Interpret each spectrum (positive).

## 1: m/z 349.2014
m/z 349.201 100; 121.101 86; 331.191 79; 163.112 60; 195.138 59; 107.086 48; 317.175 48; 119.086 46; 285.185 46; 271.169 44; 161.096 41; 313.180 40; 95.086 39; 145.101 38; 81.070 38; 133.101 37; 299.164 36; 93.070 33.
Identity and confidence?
Ion C20H29O5+, likely [M+H]+ of C20H28O5; structure open. It comes off at 9.2 min.
Peaks:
- 349.201: C20H29O5+ (precursor)
- 331.191: C20H27O4+ loss of H2O
- 317.175: C19H25O4+ loss of CH4O
- 313.180: C20H25O3+ loss of 2 H2O
- 299.164: C19H23O3+ loss of CH6O2
- 285.185: C19H25O2+ loss of CH2O2 + H2O
- 271.169: C18H23O2+ loss of C2H6O3
- 195.138: C12H19O2+
- 163.112: C11H15O+
- 161.096: C11H13O+
- 145.101: C11H13+
- 133.101: C10H13+
- 121.101: C9H13+
- 119.086: C9H11+
- 107.086: C8H11+
- 95.086: C7H11+
- 93.070: C7H9+
- 81.070: C6H9+

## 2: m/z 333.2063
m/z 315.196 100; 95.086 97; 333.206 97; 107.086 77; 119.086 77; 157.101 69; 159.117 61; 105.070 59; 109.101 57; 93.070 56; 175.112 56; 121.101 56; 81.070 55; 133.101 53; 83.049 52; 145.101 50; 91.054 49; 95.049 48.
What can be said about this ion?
Composition C20H29O4+; not identified further. It comes off at 9.3 min.
Peaks:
- 333.206: C20H29O4+ (precursor)
- 315.196: C20H27O3+ loss of H2O
- 175.112: C12H15O+
- 159.117: C12H15+
- 157.101: C12H13+
- 145.101: C11H13+
- 133.101: C10H13+
- 121.101: C9H13+
- 119.086: C9H11+
- 109.101: C8H13+
- 107.086: C8H11+
- 105.070: C8H9+
- 95.086: C7H11+
- 95.049: C6H7O+
- 93.070: C7H9+
- 91.054: C7H7+
- 83.049: C5H7O+
- 81.070: C6H9+

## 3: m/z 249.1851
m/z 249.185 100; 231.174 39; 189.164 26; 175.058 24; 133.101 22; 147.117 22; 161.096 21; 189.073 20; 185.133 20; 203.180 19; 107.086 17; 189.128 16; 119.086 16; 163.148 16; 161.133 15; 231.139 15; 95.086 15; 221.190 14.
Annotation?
Composition C16H25O2+; not identified further. It comes off at 9.2 min.
Peaks:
- 249.185: C16H25O2+ (precursor)
- 231.174: C16H23O+ loss of H2O
- 221.190: C15H25O+ loss of CO
- 203.180: C15H23+ loss of CH2O2
- 189.164: C14H21+ loss of C2H4O2
- 189.128: C13H17O+ loss of C3H8O
- 185.133: C14H17+ loss of C2H8O2
- 163.148: C12H19+ loss of C4H6O2
- 161.133: C12H17+ loss of C4H8O2
- 161.096: C11H13O+ loss of C5H12O
- 147.117: C11H15+
- 133.101: C10H13+
- 119.086: C9H11+
- 107.086: C8H11+
- 95.086: C7H11+

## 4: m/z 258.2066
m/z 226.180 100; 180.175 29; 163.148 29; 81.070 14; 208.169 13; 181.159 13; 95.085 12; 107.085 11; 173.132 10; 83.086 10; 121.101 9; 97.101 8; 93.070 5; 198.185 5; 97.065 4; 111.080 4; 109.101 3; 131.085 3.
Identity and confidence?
Ion C14H28NO3+, likely [M+H]+ of C14H27NO3; structure open. Class: Fatty Acyls. It comes off at 9.1 min.
Candidates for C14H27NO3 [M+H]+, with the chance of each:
- COC(=O)CCCCCCCCCCCC(N)=O (in silico) 0.09
- 14-amino-14-oxotetradecanoic acid, NC(=O)CCCCCCCCCCCCC(=O)O (in silico) 0.03
- something else 0.88
Peaks:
- 226.180: C13H24NO2+ loss of CH4O
- 208.169: C13H22NO+ loss of CH6O2
- 198.185: C12H24NO+ loss of C2H4O2
- 181.159: C12H21O+ loss of C2H7NO2
- 180.175: C12H22N+ loss of C2H6O3
- 173.132: C13H17+ loss of CH11NO3
- 163.148: C12H19+ loss of C2H9NO3
- 121.101: C9H13+
- 111.080: C7H11O+
- 107.085: C8H11+
- 97.101: C7H13+
- 97.065: C6H9O+
- 95.085: C7H11+
- 93.070: C7H9+
- 83.086: C6H11+
- 81.070: C6H9+

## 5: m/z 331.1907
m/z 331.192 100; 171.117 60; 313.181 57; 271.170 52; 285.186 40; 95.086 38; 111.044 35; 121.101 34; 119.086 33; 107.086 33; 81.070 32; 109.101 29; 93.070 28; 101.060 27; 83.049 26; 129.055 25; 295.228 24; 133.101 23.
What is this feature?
Composition C20H27O4+; not identified further. It comes off at 9.2 min.
Peaks:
- 331.192: C20H27O4+ (precursor)
- 313.181: C20H25O3+ loss of H2O
- 285.186: C19H25O2+ loss of CH2O2
- 271.170: C18H23O2+ loss of C2H4O2
- 171.117: C13H15+
- 133.101: C10H13+
- 129.055: C6H9O3+
- 121.101: C9H13+
- 119.086: C9H11+
- 111.044: C6H7O2+
- 109.101: C8H13+
- 107.086: C8H11+
- 101.060: C5H9O2+
- 95.086: C7H11+
- 93.070: C7H9+
- 83.049: C5H7O+
- 81.070: C6H9+

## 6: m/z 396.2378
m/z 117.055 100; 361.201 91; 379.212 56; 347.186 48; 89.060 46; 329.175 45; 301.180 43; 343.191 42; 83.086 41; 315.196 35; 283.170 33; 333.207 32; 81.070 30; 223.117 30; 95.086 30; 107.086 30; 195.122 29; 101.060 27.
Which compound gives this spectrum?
Ion C21H34NO6+, likely [M+NH4]+ of C21H30O6; structure open. It comes off at 9.1 min.
Peaks:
- 379.212: C21H31O6+ loss of NH3
- 361.201: C21H29O5+ loss of H2O + NH3
- 347.186: C20H27O5+ loss of CH7NO
- 343.191: C21H27O4+ loss of 2 H2O + NH3
- 333.207: C20H29O4+ loss of CH5NO2
- 329.175: C20H25O4+ loss of CH9NO2
- 315.196: C20H27O3+ loss of CH7NO3
- 301.180: C19H25O3+ loss of C2H9NO3
- 283.170: C19H23O2+
- 223.117: C9H19O6+
- 195.122: C8H19O5+
- 117.055: C5H9O3+
- 107.086: C8H11+
- 101.060: C5H9O2+
- 95.086: C7H11+
- 83.086: C6H11+
- 81.070: C6H9+

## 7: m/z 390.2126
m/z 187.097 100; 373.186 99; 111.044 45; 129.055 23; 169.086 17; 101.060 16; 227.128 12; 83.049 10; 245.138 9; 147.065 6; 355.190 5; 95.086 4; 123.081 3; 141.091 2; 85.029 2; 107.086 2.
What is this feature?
Composition C18H32NO8+; not identified further. Class: Carboxylic acids and derivatives. It comes off at 9.1 min.
Peaks:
- 373.186: C18H29O8+ loss of NH3
- 245.138: C12H21O5+
- 227.128: C12H19O4+
- 187.097: C9H15O4+
- 169.086: C9H13O3+
- 147.065: C6H11O4+
- 129.055: C6H9O3+
- 111.044: C6H7O2+
- 101.060: C5H9O2+
- 95.086: C7H11+
- 83.049: C5H7O+

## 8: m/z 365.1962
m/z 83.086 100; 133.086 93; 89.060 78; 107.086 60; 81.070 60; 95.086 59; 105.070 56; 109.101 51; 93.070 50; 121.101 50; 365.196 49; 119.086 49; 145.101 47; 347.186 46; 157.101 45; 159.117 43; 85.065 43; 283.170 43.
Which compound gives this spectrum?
Ion C20H29O6+, likely [M+H]+ of C20H28O6; structure open. It comes off at 9.2 min.
Peaks:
- 365.196: C20H29O6+ (precursor)
- 347.186: C20H27O5+ loss of H2O
- 283.170: C19H23O2+ loss of CH6O4
- 159.117: C12H15+
- 157.101: C12H13+
- 145.101: C11H13+
- 133.086: C6H13O3+
- 121.101: C9H13+
- 119.086: C9H11+
- 109.101: C8H13+
- 107.086: C8H11+
- 105.070: C8H9+
- 95.086: C7H11+
- 93.070: C7H9+
- 89.060: C4H9O2+
- 85.065: C5H9O+
- 83.086: C6H11+
- 81.070: C6H9+

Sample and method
Source given for the study: environmental samples
Acquired on: Q Exactive
Preparation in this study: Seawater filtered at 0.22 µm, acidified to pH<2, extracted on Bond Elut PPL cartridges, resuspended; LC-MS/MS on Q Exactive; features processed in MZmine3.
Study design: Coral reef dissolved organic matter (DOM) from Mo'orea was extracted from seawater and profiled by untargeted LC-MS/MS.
Setting: coral reef, Mo'orea
Method: Q Exactive LC-MS/MS, PPL extract
Material: seawater DOM (PPL extract)
Data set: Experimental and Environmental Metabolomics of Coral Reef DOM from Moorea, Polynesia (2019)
